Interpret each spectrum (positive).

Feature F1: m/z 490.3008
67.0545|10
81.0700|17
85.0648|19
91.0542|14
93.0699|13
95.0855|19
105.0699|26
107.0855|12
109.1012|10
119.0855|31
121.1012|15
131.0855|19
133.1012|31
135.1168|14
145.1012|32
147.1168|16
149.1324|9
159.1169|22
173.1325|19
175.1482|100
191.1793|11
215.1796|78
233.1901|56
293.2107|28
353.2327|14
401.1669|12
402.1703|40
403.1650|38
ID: Likely formula C24H40O9 ([M+NH4]+, ion C24H44NO9+). Estimated probability 0.95. tR 5.8 min.
Assigned peaks: m/z 353.2327 C20H33O5+ (C4H11NO4 lost) | m/z 293.2107 C18H29O3+ (C6H15NO6 lost) | m/z 233.1901 C16H25O+ | m/z 215.1796 C16H23+ | m/z 191.1793 C14H23+ | m/z 175.1482 C13H19+ | m/z 173.1325 C13H17+ | m/z 159.1169 C12H15+ | m/z 149.1324 C11H17+ | m/z 147.1168 C11H15+ | m/z 145.1012 C11H13+ | m/z 135.1168 C10H15+ | m/z 131.0855 C10H11+ | m/z 121.1012 C9H13+ | m/z 119.0855 C9H11+ | m/z 109.1012 C8H13+ | m/z 107.0855 C8H11+ | m/z 105.0699 C8H9+ | m/z 95.0855 C7H11+ | m/z 93.0699 C7H9+ | m/z 91.0542 C7H7+ | m/z 85.0648 C5H9O+ | m/z 81.0700 C6H9+ | m/z 67.0545 C5H7+

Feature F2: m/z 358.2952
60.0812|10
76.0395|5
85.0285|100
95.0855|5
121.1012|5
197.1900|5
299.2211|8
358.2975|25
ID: Lipid: CAR 13:0 (C20H39NO4, [M+H]+). Branching and the place of the chain on the backbone are not determined. tR 6.1 min.
Assigned peaks: m/z 358.2975 C20H40NO4+ (precursor) | m/z 299.2211 C17H31O4+ (C3H9N lost) | m/z 197.1900 C13H25O+ (C7H15NO3 lost) | m/z 121.1012 C9H13+ | m/z 95.0855 C7H11+ | m/z 85.0285 C4H5O2+ | m/z 76.0395 C2H6NO2+ | m/z 60.0812 C3H10N+

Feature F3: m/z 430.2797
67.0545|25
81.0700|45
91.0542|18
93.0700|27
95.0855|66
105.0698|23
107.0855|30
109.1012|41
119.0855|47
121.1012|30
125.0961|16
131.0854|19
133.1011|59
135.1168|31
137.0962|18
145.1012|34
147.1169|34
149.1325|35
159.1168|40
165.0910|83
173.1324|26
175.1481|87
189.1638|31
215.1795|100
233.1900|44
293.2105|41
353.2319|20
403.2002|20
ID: Likely formula C22H36O7 ([M+NH4]+, ion C22H40NO7+). Estimated probability 0.97. tR 5.7 min.
Assigned peaks: m/z 353.2319 C20H33O5+ (C2H7NO2 lost) | m/z 293.2105 C18H29O3+ (C4H11NO4 lost) | m/z 233.1900 C16H25O+ (C6H15NO6 lost) | m/z 215.1795 C16H23+ | m/z 189.1638 C14H21+ | m/z 175.1481 C13H19+ | m/z 173.1324 C13H17+ | m/z 165.0910 C10H13O2+ | m/z 159.1168 C12H15+ | m/z 149.1325 C11H17+ | m/z 147.1169 C11H15+ | m/z 145.1012 C11H13+ | m/z 137.0962 C9H13O+ | m/z 135.1168 C10H15+ | m/z 131.0854 C10H11+ | m/z 125.0961 C8H13O+ | m/z 121.1012 C9H13+ | m/z 119.0855 C9H11+ | m/z 109.1012 C8H13+ | m/z 107.0855 C8H11+ | m/z 105.0698 C8H9+ | m/z 95.0855 C7H11+ | m/z 93.0700 C7H9+ | m/z 91.0542 C7H7+ | m/z 81.0700 C6H9+ | m/z 67.0545 C5H7+

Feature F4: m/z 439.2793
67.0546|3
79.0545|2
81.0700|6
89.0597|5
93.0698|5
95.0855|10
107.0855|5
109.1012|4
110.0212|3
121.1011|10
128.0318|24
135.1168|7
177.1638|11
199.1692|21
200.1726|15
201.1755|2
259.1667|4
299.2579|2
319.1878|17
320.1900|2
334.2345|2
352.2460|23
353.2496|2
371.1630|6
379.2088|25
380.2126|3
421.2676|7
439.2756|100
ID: Likely formula C21H40N2O6 ([M+Na]+, ion C21H40N2NaO6+). Estimated probability 0.93. tR 5.9 min.
Assigned peaks: m/z 439.2756 C21H40N2NaO6+ (precursor) | m/z 421.2676 C21H38N2NaO5+ (H2O lost) | m/z 379.2088 C19H32NaO6+ (C2H8N2 lost) | m/z 352.2460 C18H35NNaO4+ (C3H5NO2 lost) | m/z 334.2345 C18H33NNaO3+ (C3H7NO3 lost) | m/z 299.2579 C18H35O3+ (C3H5N2NaO3 lost) | m/z 259.1667 C15H24NaO2+ (C6H16N2O4 lost) | m/z 199.1692 C12H23O2+ | m/z 177.1638 C13H21+ | m/z 135.1168 C10H15+ | m/z 128.0318 C3H7NNaO3+ | m/z 121.1011 C9H13+ | m/z 110.0212 C3H5NNaO2+ | m/z 109.1012 C8H13+ | m/z 107.0855 C8H11+ | m/z 95.0855 C7H11+ | m/z 93.0698 C7H9+ | m/z 81.0700 C6H9+ | m/z 79.0545 C6H7+ | m/z 67.0546 C5H7+
Ranked candidates for C21H40N2O6 [M+Na]+: CCCCCCCCCCCCCC(O)CC(=O)NCC(=O)NC(CO)C(=O)O (in silico) (0.08) | CC(C)CCCCCCCCCCC(O)CC(=O)NCC(=O)NC(CO)C(=O)O (in silico) (0.05) | other (0.87)

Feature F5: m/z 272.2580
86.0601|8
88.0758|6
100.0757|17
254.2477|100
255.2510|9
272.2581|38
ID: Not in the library, but it fragments like N-(10-hydroxy-10-methylundecyl)acetamide (CC(=O)NCCCCCCCCCC(C)(C)O) offset by +28.0313 = +C2H4. That gives C16H33NO2 ([M+H]+). The scaffold is a hypothesis. tR 5.7 min.
Assigned peaks: m/z 272.2581 C16H34NO2+ (precursor) | m/z 254.2477 C16H32NO+ (H2O lost) | m/z 100.0757 C5H10NO+ (C11H24O lost) | m/z 88.0758 C4H10NO+ (C12H24O lost)

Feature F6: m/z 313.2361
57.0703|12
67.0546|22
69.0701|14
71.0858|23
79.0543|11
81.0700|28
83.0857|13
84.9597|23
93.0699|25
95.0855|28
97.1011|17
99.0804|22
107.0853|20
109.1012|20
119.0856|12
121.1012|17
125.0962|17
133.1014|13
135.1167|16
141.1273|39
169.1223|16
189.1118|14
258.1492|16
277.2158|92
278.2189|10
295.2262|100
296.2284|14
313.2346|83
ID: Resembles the [M+H-H2O]+ spectrum of 8-hydroxy-8-(3-octyloxiran-2-yl)octanoic acid (CCCCCCCCC1OC1C(O)CCCCCCC(=O)O, m/z 297.2424); the precursor differs by +O. That gives C18H33O4+. The formula is firmer than the structure. tR 5.8 min.
Assigned peaks: m/z 313.2346 C18H33O4+ (precursor) | m/z 295.2262 C18H31O3+ (H2O lost) | m/z 277.2158 C18H29O2+ (2 H2O lost) | m/z 141.1273 C9H17O+ (C9H16O3 lost) | m/z 135.1167 C10H15+ (C8H18O4 lost) | m/z 125.0962 C8H13O+ (C10H20O3 lost) | m/z 121.1012 C9H13+ (C9H20O4 lost) | m/z 119.0856 C9H11+ (C9H22O4 lost) | m/z 109.1012 C8H13+ | m/z 107.0853 C8H11+ | m/z 99.0804 C6H11O+ | m/z 97.1011 C7H13+ | m/z 95.0855 C7H11+ | m/z 93.0699 C7H9+ | m/z 83.0857 C6H11+ | m/z 81.0700 C6H9+ | m/z 79.0543 C6H7+ | m/z 71.0858 C5H11+ | m/z 69.0701 C5H9+ | m/z 67.0546 C5H7+ | m/z 57.0703 C4H9+

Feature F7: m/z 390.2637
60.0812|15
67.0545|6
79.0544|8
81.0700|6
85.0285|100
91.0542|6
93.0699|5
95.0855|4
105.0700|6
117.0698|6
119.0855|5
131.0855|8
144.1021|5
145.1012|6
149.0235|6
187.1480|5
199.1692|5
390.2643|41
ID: Composition C23H36NO4+; not identified further. Estimated probability 0.99. tR 5.9 min.
Assigned peaks: m/z 390.2643 C23H36NO4+ (precursor) | m/z 199.1692 C12H23O2+ (C11H13NO2 lost) | m/z 187.1480 C14H19+ | m/z 149.0235 C8H5O3+ | m/z 145.1012 C11H13+ | m/z 144.1021 C7H14NO2+ | m/z 131.0855 C10H11+ | m/z 119.0855 C9H11+ | m/z 117.0698 C9H9+ | m/z 105.0700 C8H9+ | m/z 95.0855 C7H11+ | m/z 93.0699 C7H9+ | m/z 91.0542 C7H7+ | m/z 85.0285 C4H5O2+ | m/z 81.0700 C6H9+ | m/z 79.0544 C6H7+ | m/z 67.0545 C5H7+ | m/z 60.0812 C3H10N+

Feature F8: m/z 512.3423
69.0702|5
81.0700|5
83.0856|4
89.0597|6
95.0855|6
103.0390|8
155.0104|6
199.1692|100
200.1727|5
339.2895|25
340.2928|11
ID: Likely formula C24H46O10 ([M+NH4]+, ion C24H50NO10+). Estimated probability 0.94. tR 5.9 min.
Assigned peaks: m/z 339.2895 C21H39O3+ (C3H11NO7 lost) | m/z 199.1692 C12H23O2+ | m/z 103.0390 C4H7O3+ | m/z 95.0855 C7H11+ | m/z 89.0597 C4H9O2+ | m/z 83.0856 C6H11+ | m/z 81.0700 C6H9+ | m/z 69.0702 C5H9+
Ranked candidates for C24H46O10 [M+NH4]+: CCCCCCCCCC(=O)OCCOCCOCCOCCOCCOCCOCC(=O)O (0.13) | CCCCCCCCCC(=O)OCCOCC(OCCO)C1OCC(OCCO)C1OCCO (in silico) (0.03) | other (0.84)

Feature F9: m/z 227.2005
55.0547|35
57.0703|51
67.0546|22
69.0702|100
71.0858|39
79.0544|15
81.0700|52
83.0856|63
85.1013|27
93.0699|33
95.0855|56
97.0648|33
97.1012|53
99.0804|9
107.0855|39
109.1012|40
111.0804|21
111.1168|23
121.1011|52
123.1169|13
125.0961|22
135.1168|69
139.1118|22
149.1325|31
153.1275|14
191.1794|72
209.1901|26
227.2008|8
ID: Composition C14H27O2+; not identified further. Estimated probability 1.00. tR 5.6 min.
Assigned peaks: m/z 227.2008 C14H27O2+ (precursor) | m/z 209.1901 C14H25O+ (H2O lost) | m/z 191.1794 C14H23+ (2 H2O lost) | m/z 153.1275 C10H17O+ (C4H10O lost) | m/z 149.1325 C11H17+ (C3H10O2 lost) | m/z 139.1118 C9H15O+ (C5H12O lost) | m/z 125.0961 C8H13O+ (C6H14O lost) | m/z 123.1169 C9H15+ (C5H12O2 lost) | m/z 121.1011 C9H13+ (C5H14O2 lost) | m/z 111.1168 C8H15+ (C6H12O2 lost) | m/z 111.0804 C7H11O+ (C7H16O lost) | m/z 109.1012 C8H13+ (C6H14O2 lost) | m/z 107.0855 C8H11+ (C6H16O2 lost) | m/z 99.0804 C6H11O+ (C8H16O lost) | m/z 97.1012 C7H13+ (C7H14O2 lost) | m/z 97.0648 C6H9O+ (C8H18O lost) | m/z 95.0855 C7H11+ (C7H16O2 lost) | m/z 93.0699 C7H9+ (C7H18O2 lost) | m/z 85.1013 C6H13+ (C8H14O2 lost) | m/z 83.0856 C6H11+ (C8H16O2 lost) | m/z 81.0700 C6H9+ (C8H18O2 lost) | m/z 79.0544 C6H7+ (C8H20O2 lost) | m/z 71.0858 C5H11+ (C9H16O2 lost) | m/z 69.0702 C5H9+ (C9H18O2 lost) | m/z 67.0546 C5H7+ (C9H20O2 lost) | m/z 57.0703 C4H9+ (C10H18O2 lost) | m/z 55.0547 C4H7+ (C10H20O2 lost)

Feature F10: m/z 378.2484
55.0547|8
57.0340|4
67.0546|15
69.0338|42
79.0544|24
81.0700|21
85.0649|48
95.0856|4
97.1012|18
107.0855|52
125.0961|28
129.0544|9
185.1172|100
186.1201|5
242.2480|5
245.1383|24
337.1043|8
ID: Likely formula C18H32O7 ([M+NH4]+, ion C18H36NO7+). Estimated probability 0.99. tR 5.7 min.
Assigned peaks: m/z 245.1383 C12H21O5+ (C6H15NO2 lost) | m/z 242.2480 C15H32NO+ (C3H4O6 lost) | m/z 185.1172 C10H17O3+ (C8H19NO4 lost) | m/z 129.0544 C6H9O3+ | m/z 125.0961 C8H13O+ | m/z 107.0855 C8H11+ | m/z 97.1012 C7H13+ | m/z 95.0856 C7H11+ | m/z 85.0649 C5H9O+ | m/z 81.0700 C6H9+ | m/z 79.0544 C6H7+ | m/z 69.0338 C4H5O+ | m/z 67.0546 C5H7+ | m/z 57.0340 C3H5O+ | m/z 55.0547 C4H7+

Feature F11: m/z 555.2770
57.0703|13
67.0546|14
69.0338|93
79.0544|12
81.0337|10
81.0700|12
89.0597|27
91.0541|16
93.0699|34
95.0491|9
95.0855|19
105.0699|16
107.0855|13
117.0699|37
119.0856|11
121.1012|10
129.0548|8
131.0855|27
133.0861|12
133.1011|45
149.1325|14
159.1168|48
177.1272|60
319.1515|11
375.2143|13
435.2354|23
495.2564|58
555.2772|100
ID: Composition C26H44NaO11+; not identified further. This ion alone may not settle the call. Estimated probability 0.92. tR 6.0 min.
Assigned peaks: m/z 555.2772 C26H44NaO11+ (precursor) | m/z 495.2564 C24H40NaO9+ (C2H4O2 lost) | m/z 375.2143 C20H32NaO5+ (C6H12O6 lost) | m/z 319.1515 C16H24NaO5+ | m/z 177.1272 C12H17O+ | m/z 159.1168 C12H15+ | m/z 149.1325 C11H17+ | m/z 131.0855 C10H11+ | m/z 129.0548 C6H9O3+ | m/z 121.1012 C9H13+ | m/z 119.0856 C9H11+ | m/z 117.0699 C9H9+ | m/z 107.0855 C8H11+ | m/z 105.0699 C8H9+ | m/z 95.0855 C7H11+ | m/z 95.0491 C6H7O+ | m/z 93.0699 C7H9+ | m/z 91.0541 C7H7+ | m/z 89.0597 C4H9O2+ | m/z 81.0700 C6H9+ | m/z 81.0337 C5H5O+ | m/z 79.0544 C6H7+ | m/z 69.0338 C4H5O+ | m/z 67.0546 C5H7+ | m/z 57.0703 C4H9+

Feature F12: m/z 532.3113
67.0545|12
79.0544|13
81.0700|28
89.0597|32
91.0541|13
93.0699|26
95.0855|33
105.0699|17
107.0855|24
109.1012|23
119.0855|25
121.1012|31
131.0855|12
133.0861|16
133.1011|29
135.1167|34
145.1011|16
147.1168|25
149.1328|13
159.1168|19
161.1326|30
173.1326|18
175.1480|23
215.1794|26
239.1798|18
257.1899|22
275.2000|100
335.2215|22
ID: Likely formula C26H42O10 ([M+NH4]+, ion C26H46NO10+). Estimated probability 0.93. tR 6.0 min.
Assigned peaks: m/z 335.2215 C20H31O4+ (C6H15NO6 lost) | m/z 275.2000 C18H27O2+ | m/z 257.1899 C18H25O+ | m/z 239.1798 C18H23+ | m/z 215.1794 C16H23+ | m/z 175.1480 C13H19+ | m/z 173.1326 C13H17+ | m/z 161.1326 C12H17+ | m/z 159.1168 C12H15+ | m/z 149.1328 C11H17+ | m/z 147.1168 C11H15+ | m/z 145.1011 C11H13+ | m/z 135.1167 C10H15+ | m/z 131.0855 C10H11+ | m/z 121.1012 C9H13+ | m/z 119.0855 C9H11+ | m/z 109.1012 C8H13+ | m/z 107.0855 C8H11+ | m/z 105.0699 C8H9+ | m/z 95.0855 C7H11+ | m/z 93.0699 C7H9+ | m/z 91.0541 C7H7+ | m/z 89.0597 C4H9O2+ | m/z 81.0700 C6H9+ | m/z 79.0544 C6H7+ | m/z 67.0545 C5H7+

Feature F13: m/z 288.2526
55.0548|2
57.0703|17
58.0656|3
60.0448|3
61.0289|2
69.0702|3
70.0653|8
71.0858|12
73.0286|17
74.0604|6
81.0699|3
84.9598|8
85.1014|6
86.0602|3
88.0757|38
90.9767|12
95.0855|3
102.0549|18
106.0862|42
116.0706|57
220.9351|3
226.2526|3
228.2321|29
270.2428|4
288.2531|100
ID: Likely formula C16H33NO3 ([M+H]+, ion C16H34NO3+). Estimated probability 0.74. tR 5.7 min.
Assigned peaks: m/z 288.2531 C16H34NO3+ (precursor) | m/z 270.2428 C16H32NO2+ (H2O lost) | m/z 228.2321 C14H30NO+ (C2H4O2 lost) | m/z 226.2526 C15H32N+ (CH2O3 lost) | m/z 116.0706 C5H10NO2+ (C11H24O lost) | m/z 106.0862 C4H12NO2+ (C12H22O lost) | m/z 102.0549 C4H8NO2+ (C12H26O lost) | m/z 95.0855 C7H11+ (C9H23NO3 lost) | m/z 88.0757 C4H10NO+ | m/z 86.0602 C4H8NO+ | m/z 85.1014 C6H13+ | m/z 81.0699 C6H9+ | m/z 74.0604 C3H8NO+ | m/z 73.0286 C3H5O2+ | m/z 71.0858 C5H11+ | m/z 70.0653 C4H8N+ | m/z 69.0702 C5H9+ | m/z 61.0289 C2H5O2+ | m/z 60.0448 C2H6NO+ | m/z 58.0656 C3H8N+ | m/z 57.0703 C4H9+ | m/z 55.0548 C4H7+

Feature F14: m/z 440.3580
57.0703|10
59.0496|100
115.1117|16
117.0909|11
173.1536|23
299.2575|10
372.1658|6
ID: Likely formula C22H46O7 ([M+NH4]+, ion C22H50NO7+). Estimated probability 0.92. tR 5.8 min.
Assigned peaks: m/z 173.1536 C10H21O2+ | m/z 117.0909 C6H13O2+ | m/z 115.1117 C7H15O+ | m/z 59.0496 C3H7O+ | m/z 57.0703 C4H9+
Ranked candidates for C22H46O7 [M+NH4]+: CCCCOCC(C)OCC(C)OCC(C)OCC(C)OCC(C)OCC(C)O (0.29) | CCCCOC(C)COC(C)COC(C)COC(C)COC(C)COC(C)CO (0.18) | CC(C)COC(C)COC(C)COC(C)COC(C)COC(C)COC(C)CO (0.04) | other (0.49)

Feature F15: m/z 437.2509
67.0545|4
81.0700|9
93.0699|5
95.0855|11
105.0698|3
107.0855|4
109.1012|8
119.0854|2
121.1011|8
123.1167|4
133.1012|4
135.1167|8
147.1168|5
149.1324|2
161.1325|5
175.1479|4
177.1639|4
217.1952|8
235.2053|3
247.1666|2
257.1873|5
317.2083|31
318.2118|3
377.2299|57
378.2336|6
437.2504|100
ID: Likely formula C22H38O7 ([M+Na]+, ion C22H38NaO7+). Estimated probability 0.97. tR 6.1 min.
Assigned peaks: m/z 437.2504 C22H38NaO7+ (precursor) | m/z 377.2299 C20H34NaO5+ (C2H4O2 lost) | m/z 317.2083 C18H30NaO3+ (C4H8O4 lost) | m/z 257.1873 C16H26NaO+ (C6H12O6 lost) | m/z 247.1666 C14H24NaO2+ (C8H14O5 lost) | m/z 235.2053 C16H27O+ | m/z 217.1952 C16H25+ | m/z 177.1639 C13H21+ | m/z 175.1479 C13H19+ | m/z 161.1325 C12H17+ | m/z 149.1324 C11H17+ | m/z 147.1168 C11H15+ | m/z 135.1167 C10H15+ | m/z 123.1167 C9H15+ | m/z 121.1011 C9H13+ | m/z 119.0854 C9H11+ | m/z 109.1012 C8H13+ | m/z 107.0855 C8H11+ | m/z 105.0698 C8H9+ | m/z 95.0855 C7H11+ | m/z 93.0699 C7H9+ | m/z 81.0700 C6H9+ | m/z 67.0545 C5H7+

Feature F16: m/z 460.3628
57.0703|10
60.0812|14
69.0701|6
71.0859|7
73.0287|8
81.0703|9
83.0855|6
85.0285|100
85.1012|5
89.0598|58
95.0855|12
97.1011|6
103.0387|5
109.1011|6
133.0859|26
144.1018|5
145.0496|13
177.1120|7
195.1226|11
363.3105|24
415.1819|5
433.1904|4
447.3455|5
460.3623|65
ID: Fragments are those of a acylcarnitine. Mass fits CAR 18:0;O2, C25H49NO6, as [M+H]+. tR 5.7 min.
Assigned peaks: m/z 460.3623 C25H50NO6+ (precursor) | m/z 363.3105 C20H43O5+ (C5H7NO lost) | m/z 195.1226 C8H19O5+ | m/z 145.0496 C6H9O4+ | m/z 144.1018 C7H14NO2+ | m/z 109.1011 C8H13+ | m/z 103.0387 C4H7O3+ | m/z 97.1011 C7H13+ | m/z 95.0855 C7H11+ | m/z 85.1012 C6H13+ | m/z 85.0285 C4H5O2+ | m/z 83.0855 C6H11+ | m/z 81.0703 C6H9+ | m/z 73.0287 C3H5O2+ | m/z 71.0859 C5H11+ | m/z 69.0701 C5H9+ | m/z 60.0812 C3H10N+ | m/z 57.0703 C4H9+

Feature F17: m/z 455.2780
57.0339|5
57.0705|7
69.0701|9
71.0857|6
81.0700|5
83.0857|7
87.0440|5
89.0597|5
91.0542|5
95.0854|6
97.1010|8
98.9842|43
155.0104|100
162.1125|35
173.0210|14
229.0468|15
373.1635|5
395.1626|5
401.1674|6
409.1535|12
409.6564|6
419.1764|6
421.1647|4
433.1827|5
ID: Likely formula C21H43O8P ([M+H]+, ion C21H44O8P+). Class: Glycerophospholipids. Estimated probability 0.93. tR 5.6 min.
Assigned peaks: m/z 229.0468 C6H14O7P+ | m/z 173.0210 C3H10O6P+ | m/z 155.0104 C3H8O5P+ | m/z 98.9842 H4O4P+ | m/z 97.1010 C7H13+ | m/z 95.0854 C7H11+ | m/z 91.0542 C7H7+ | m/z 89.0597 C4H9O2+ | m/z 87.0440 C4H7O2+ | m/z 83.0857 C6H11+ | m/z 81.0700 C6H9+ | m/z 71.0857 C5H11+ | m/z 69.0701 C5H9+ | m/z 57.0705 C4H9+ | m/z 57.0339 C3H5O+

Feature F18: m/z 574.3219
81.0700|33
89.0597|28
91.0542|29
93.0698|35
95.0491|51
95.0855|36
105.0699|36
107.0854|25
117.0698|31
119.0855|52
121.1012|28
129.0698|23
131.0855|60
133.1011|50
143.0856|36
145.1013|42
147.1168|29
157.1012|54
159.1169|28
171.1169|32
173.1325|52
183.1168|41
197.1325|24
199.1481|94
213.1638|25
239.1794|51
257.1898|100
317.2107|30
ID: Likely formula C28H44O11 ([M+NH4]+, ion C28H48NO11+). Estimated probability 0.91. tR 5.6 min.
Assigned peaks: m/z 317.2107 C20H29O3+ | m/z 257.1898 C18H25O+ | m/z 239.1794 C18H23+ | m/z 213.1638 C16H21+ | m/z 199.1481 C15H19+ | m/z 197.1325 C15H17+ | m/z 183.1168 C14H15+ | m/z 173.1325 C13H17+ | m/z 171.1169 C13H15+ | m/z 159.1169 C12H15+ | m/z 157.1012 C12H13+ | m/z 147.1168 C11H15+ | m/z 145.1013 C11H13+ | m/z 143.0856 C11H11+ | m/z 131.0855 C10H11+ | m/z 129.0698 C10H9+ | m/z 121.1012 C9H13+ | m/z 119.0855 C9H11+ | m/z 117.0698 C9H9+ | m/z 107.0854 C8H11+ | m/z 105.0699 C8H9+ | m/z 95.0855 C7H11+ | m/z 95.0491 C6H7O+ | m/z 93.0698 C7H9+ | m/z 91.0542 C7H7+ | m/z 89.0597 C4H9O2+ | m/z 81.0700 C6H9+

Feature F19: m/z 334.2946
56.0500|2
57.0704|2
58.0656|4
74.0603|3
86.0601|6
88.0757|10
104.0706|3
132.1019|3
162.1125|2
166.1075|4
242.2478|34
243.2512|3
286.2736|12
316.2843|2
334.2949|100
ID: Composition C18H40NO4+; not identified further. Estimated probability 0.99. tR 5.6 min.
Assigned peaks: m/z 334.2949 C18H40NO4+ (precursor) | m/z 316.2843 C18H38NO3+ (H2O lost) | m/z 286.2736 C17H36NO2+ (CH4O2 lost) | m/z 242.2478 C15H32NO+ (C3H8O3 lost) | m/z 166.1075 C6H16NO4+ (C12H24 lost) | m/z 162.1125 C7H16NO3+ (C11H24O lost) | m/z 132.1019 C6H14NO2+ | m/z 104.0706 C4H10NO2+ | m/z 88.0757 C4H10NO+ | m/z 86.0601 C4H8NO+ | m/z 74.0603 C3H8NO+ | m/z 58.0656 C3H8N+ | m/z 57.0704 C4H9+ | m/z 56.0500 C3H6N+

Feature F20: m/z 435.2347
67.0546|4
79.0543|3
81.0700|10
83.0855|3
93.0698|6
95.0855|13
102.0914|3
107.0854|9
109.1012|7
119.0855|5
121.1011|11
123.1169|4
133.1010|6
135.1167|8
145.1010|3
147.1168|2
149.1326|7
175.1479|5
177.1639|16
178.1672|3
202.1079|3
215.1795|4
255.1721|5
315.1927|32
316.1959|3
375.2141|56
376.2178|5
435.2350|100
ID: Likely formula C22H36O7 ([M+Na]+, ion C22H36NaO7+). Estimated probability 0.98. tR 5.7 min.
Assigned peaks: m/z 435.2350 C22H36NaO7+ (precursor) | m/z 375.2141 C20H32NaO5+ (C2H4O2 lost) | m/z 315.1927 C18H28NaO3+ (C4H8O4 lost) | m/z 255.1721 C16H24NaO+ (C6H12O6 lost) | m/z 215.1795 C16H23+ | m/z 177.1639 C13H21+ | m/z 175.1479 C13H19+ | m/z 149.1326 C11H17+ | m/z 147.1168 C11H15+ | m/z 145.1010 C11H13+ | m/z 135.1167 C10H15+ | m/z 123.1169 C9H15+ | m/z 121.1011 C9H13+ | m/z 119.0855 C9H11+ | m/z 109.1012 C8H13+ | m/z 107.0854 C8H11+ | m/z 95.0855 C7H11+ | m/z 93.0698 C7H9+ | m/z 83.0855 C6H11+ | m/z 81.0700 C6H9+ | m/z 79.0543 C6H7+ | m/z 67.0546 C5H7+

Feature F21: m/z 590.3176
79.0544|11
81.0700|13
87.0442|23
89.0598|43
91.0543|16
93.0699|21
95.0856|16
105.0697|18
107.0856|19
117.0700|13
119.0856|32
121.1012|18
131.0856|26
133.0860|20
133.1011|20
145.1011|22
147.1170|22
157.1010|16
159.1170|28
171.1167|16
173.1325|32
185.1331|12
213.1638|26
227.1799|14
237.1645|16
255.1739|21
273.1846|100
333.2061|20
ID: Likely formula C28H44O12 ([M+NH4]+, ion C28H48NO12+). Estimated probability 0.97. tR 5.7 min.
Assigned peaks: m/z 333.2061 C20H29O4+ | m/z 273.1846 C18H25O2+ | m/z 255.1739 C18H23O+ | m/z 237.1645 C18H21+ | m/z 227.1799 C17H23+ | m/z 213.1638 C16H21+ | m/z 185.1331 C14H17+ | m/z 173.1325 C13H17+ | m/z 171.1167 C13H15+ | m/z 159.1170 C12H15+ | m/z 157.1010 C12H13+ | m/z 147.1170 C11H15+ | m/z 145.1011 C11H13+ | m/z 131.0856 C10H11+ | m/z 121.1012 C9H13+ | m/z 119.0856 C9H11+ | m/z 117.0700 C9H9+ | m/z 107.0856 C8H11+ | m/z 105.0697 C8H9+ | m/z 95.0856 C7H11+ | m/z 93.0699 C7H9+ | m/z 91.0543 C7H7+ | m/z 89.0598 C4H9O2+ | m/z 87.0442 C4H7O2+ | m/z 81.0700 C6H9+ | m/z 79.0544 C6H7+

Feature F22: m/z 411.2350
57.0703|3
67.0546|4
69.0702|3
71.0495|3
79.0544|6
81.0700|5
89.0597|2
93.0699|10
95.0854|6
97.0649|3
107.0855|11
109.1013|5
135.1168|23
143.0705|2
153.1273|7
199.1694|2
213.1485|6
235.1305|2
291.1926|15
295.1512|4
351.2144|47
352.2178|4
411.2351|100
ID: Likely formula C20H36O7 ([M+Na]+, ion C20H36NaO7+). Estimated probability 0.99. tR 6.1 min.
Assigned peaks: m/z 411.2351 C20H36NaO7+ (precursor) | m/z 351.2144 C18H32NaO5+ (C2H4O2 lost) | m/z 295.1512 C14H24NaO5+ (C6H12O2 lost) | m/z 291.1926 C16H28NaO3+ (C4H8O4 lost) | m/z 235.1305 C12H20NaO3+ (C8H16O4 lost) | m/z 213.1485 C12H21O3+ (C8H15NaO4 lost) | m/z 199.1694 C12H23O2+ | m/z 153.1273 C10H17O+ | m/z 143.0705 C7H11O3+ | m/z 135.1168 C10H15+ | m/z 109.1013 C8H13+ | m/z 107.0855 C8H11+ | m/z 97.0649 C6H9O+ | m/z 95.0854 C7H11+ | m/z 93.0699 C7H9+ | m/z 89.0597 C4H9O2+ | m/z 81.0700 C6H9+ | m/z 79.0544 C6H7+ | m/z 71.0495 C4H7O+ | m/z 69.0702 C5H9+ | m/z 67.0546 C5H7+ | m/z 57.0703 C4H9+

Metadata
Source: Homo sapiens
Mass spectrometer: Q Exactive
Study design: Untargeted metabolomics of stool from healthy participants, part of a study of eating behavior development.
Method: C18 RP-UHPLC, Q Exactive, positive mode
Material: stool
Extract: ethanol-water (9:1)
Clinical group: healthy
Project: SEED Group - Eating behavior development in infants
